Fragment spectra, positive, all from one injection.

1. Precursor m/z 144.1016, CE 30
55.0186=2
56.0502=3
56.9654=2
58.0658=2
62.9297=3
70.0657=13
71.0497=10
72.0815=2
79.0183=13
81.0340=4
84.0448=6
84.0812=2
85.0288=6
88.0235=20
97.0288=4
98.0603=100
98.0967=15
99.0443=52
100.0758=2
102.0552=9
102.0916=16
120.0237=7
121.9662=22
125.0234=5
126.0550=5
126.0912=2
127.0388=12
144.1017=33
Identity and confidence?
The ion is C7H14NO2+. Estimated probability 0.99. Retention 10.5 min.
Annotated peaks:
70.0657: C4H8N+ loss of C3H6O2
71.0497: C4H7O+ loss of C3H7NO
79.0183: C5H3O+ loss of C2H11NO
84.0448: C4H6NO+ loss of C3H8O
85.0288: C4H5O2+ loss of C3H9N
98.0603: C5H8NO+ loss of C2H6O
98.0967: C6H12N+ loss of CH2O2
99.0443: C5H7O2+ loss of C2H7N
102.0552: C4H8NO2+ loss of C3H6
102.0916: C5H12NO+ loss of C2H2O
144.1017: C7H14NO2+ (precursor)

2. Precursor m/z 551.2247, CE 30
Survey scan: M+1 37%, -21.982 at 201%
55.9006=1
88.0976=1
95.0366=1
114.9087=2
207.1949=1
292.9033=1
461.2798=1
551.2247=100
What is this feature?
No confident match or formula. Retention 10.4 min.

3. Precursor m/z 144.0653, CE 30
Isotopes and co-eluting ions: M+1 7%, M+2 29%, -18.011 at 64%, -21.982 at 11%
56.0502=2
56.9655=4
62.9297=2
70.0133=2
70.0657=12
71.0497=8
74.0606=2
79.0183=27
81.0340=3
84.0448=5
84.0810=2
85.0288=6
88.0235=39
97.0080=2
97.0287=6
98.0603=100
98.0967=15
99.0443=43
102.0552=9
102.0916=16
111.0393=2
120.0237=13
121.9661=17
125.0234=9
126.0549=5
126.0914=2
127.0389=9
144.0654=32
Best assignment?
The ion is C6H10NO3+. Estimated probability 0.98. Retention 10.4 min.
Annotated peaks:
70.0657: C4H8N+ loss of C2H2O3
71.0497: C4H7O+ loss of C2H3NO2
79.0183: C5H3O+ loss of CH7NO2
84.0448: C4H6NO+ loss of C2H4O2
85.0288: C4H5O2+ loss of C2H5NO
97.0287: C5H5O2+ loss of CH5NO
98.0603: C5H8NO+ loss of CH2O2
99.0443: C5H7O2+ loss of CH3NO
102.0552: C4H8NO2+ loss of C2H2O
126.0549: C6H8NO2+ loss of H2O
127.0389: C6H7O3+ loss of NH3
144.0654: C6H10NO3+ (precursor)

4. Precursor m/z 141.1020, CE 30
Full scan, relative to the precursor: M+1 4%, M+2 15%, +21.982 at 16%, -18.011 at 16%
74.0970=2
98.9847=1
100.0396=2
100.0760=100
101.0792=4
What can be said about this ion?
The ion is C7H13N2O+. Estimated probability 1.00. Retention 10.6 min.
Annotated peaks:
100.0760: C5H10NO+ loss of C2H3N

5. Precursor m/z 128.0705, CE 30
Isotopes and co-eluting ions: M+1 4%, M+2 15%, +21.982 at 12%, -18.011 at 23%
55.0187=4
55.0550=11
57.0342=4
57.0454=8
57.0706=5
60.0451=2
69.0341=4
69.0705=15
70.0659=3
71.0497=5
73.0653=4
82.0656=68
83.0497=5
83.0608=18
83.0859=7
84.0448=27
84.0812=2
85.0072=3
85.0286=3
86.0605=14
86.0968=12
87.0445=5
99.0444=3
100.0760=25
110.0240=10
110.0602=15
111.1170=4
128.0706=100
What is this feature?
The ion is C6H10NO2+. Estimated probability 1.00. Retention 10.4 min.
Annotated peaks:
55.0187: C3H3O+ loss of C3H7NO
55.0550: C4H7+ loss of C2H3NO2
57.0342: C3H5O+ loss of C3H5NO
57.0706: C4H9+ loss of C2HNO2
69.0341: C4H5O+ loss of C2H5NO
69.0705: C5H9+ loss of CHNO2
70.0659: C4H8N+ loss of C2H2O2
71.0497: C4H7O+ loss of C2H3NO
73.0653: C4H9O+ loss of C2HNO
82.0656: C5H8N+ loss of CH2O2
83.0497: C5H7O+ loss of CH3NO
84.0448: C4H6NO+ loss of C2H4O
85.0286: C4H5O2+ loss of C2H5N
86.0605: C4H8NO+ loss of C2H2O
87.0445: C4H7O2+ loss of C2H3N
100.0760: C5H10NO+ loss of CO
110.0602: C6H8NO+ loss of H2O
128.0706: C6H10NO2+ (precursor)

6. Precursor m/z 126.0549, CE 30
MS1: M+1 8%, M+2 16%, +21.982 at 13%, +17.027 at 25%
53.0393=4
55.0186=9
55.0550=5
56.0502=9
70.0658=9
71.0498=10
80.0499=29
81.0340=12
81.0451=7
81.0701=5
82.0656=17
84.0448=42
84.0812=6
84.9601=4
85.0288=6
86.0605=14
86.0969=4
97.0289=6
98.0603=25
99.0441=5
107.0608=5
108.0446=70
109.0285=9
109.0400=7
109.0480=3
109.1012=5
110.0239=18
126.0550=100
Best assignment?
The ion is C6H8NO2+. Estimated probability 1.00. Retention 10.5 min.
Annotated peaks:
53.0393: C4H5+ loss of C2H3NO2
55.0186: C3H3O+ loss of C3H5NO
55.0550: C4H7+ loss of C2HNO2
56.0502: C3H6N+ loss of C3H2O2
70.0658: C4H8N+ loss of C2O2
71.0498: C4H7O+ loss of C2HNO
80.0499: C5H6N+ loss of CH2O2
81.0340: C5H5O+ loss of CH3NO
82.0656: C5H8N+ loss of CO2
84.0448: C4H6NO+ loss of C2H2O
85.0288: C4H5O2+ loss of C2H3N
97.0289: C5H5O2+ loss of CH3N
98.0603: C5H8NO+ loss of CO
99.0441: C5H7O2+ loss of HCN
108.0446: C6H6NO+ loss of H2O
109.0285: C6H5O2+ loss of NH3
110.0239: C5H4NO2+ loss of CH4
126.0550: C6H8NO2+ (precursor)

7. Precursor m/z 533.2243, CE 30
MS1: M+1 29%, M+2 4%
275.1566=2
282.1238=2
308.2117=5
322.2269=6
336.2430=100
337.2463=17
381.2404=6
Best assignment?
Unassigned. Retention 10.5 min.

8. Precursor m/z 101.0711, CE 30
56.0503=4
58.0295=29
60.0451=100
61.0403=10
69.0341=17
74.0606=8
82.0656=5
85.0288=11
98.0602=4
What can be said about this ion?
The ion is C4H9N2O+. Estimated probability 0.99. Retention 10.5 min.
Annotated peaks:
56.0503: C3H6N+ loss of CH3NO
58.0295: C2H4NO+ loss of C2H5N
60.0451: C2H6NO+ loss of C2H3N
74.0606: C3H8NO+ loss of HCN

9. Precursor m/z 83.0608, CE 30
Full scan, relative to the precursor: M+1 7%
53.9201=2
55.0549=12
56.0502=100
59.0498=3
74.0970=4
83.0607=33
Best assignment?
Unknown. Retention 10.5 min.

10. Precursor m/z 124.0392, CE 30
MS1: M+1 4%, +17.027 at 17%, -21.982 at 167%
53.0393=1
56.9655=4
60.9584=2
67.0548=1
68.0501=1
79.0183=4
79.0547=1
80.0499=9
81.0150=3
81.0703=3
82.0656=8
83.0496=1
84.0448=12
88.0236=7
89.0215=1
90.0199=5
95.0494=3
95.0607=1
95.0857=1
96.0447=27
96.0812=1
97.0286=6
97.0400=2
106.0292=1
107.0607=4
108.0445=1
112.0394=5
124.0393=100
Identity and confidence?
The ion is C6H6NO2+. Estimated probability 1.00. Retention 10.4 min.
Annotated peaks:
68.0501: C4H6N+ loss of C2O2
79.0183: C5H3O+ loss of CH3NO
80.0499: C5H6N+ loss of CO2
96.0447: C5H6NO+ loss of CO
97.0286: C5H5O2+ loss of HCN
124.0393: C6H6NO2+ (precursor)
Candidates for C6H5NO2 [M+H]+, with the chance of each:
nicotinic acid, O=C(O)c1cccnc1, p=0.30
none of these, p=0.70

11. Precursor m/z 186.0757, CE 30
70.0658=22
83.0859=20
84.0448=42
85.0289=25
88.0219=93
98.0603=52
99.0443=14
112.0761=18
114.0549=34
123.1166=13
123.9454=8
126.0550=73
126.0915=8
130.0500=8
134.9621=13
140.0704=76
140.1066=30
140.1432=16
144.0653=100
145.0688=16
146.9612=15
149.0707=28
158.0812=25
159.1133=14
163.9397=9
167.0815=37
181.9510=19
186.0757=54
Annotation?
The ion is C8H12NO4+. Estimated probability 0.99. Retention 10.3 min.
Annotated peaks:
70.0658: C4H8N+
83.0859: C6H11+
84.0448: C4H6NO+
85.0289: C4H5O2+
98.0603: C5H8NO+ loss of C3H4O3
99.0443: C5H7O2+ loss of C3H5NO2
112.0761: C6H10NO+ loss of C2H2O3
114.0549: C5H8NO2+ loss of C3H4O2
126.0550: C6H8NO2+ loss of C2H4O2
130.0500: C5H8NO3+ loss of C3H4O
140.0704: C7H10NO2+ loss of CH2O2
144.0653: C6H10NO3+ loss of C2H2O
158.0812: C7H12NO3+ loss of CO
186.0757: C8H12NO4+ (precursor)

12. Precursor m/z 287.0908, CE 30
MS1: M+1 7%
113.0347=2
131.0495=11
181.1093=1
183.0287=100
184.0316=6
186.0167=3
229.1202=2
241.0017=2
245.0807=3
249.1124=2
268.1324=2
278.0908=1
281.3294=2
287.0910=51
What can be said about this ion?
Likely formula C16H14O5 ([M+H]+, ion C16H15O5+). Estimated probability 0.98. Retention 10.4 min.
Annotated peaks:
131.0495: C9H7O+
183.0287: C8H7O5+
287.0910: C16H15O5+ (precursor)

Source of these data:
Species: Mus musculus
Mass spectrometer: Thermo Q Exactive Orbitrap
Treatment: unilateral ischemia-reperfusion (UIR)
Material: kidney
Method: positive mode
Time: day 21 after surgery
Strain: C57BL/6
Study: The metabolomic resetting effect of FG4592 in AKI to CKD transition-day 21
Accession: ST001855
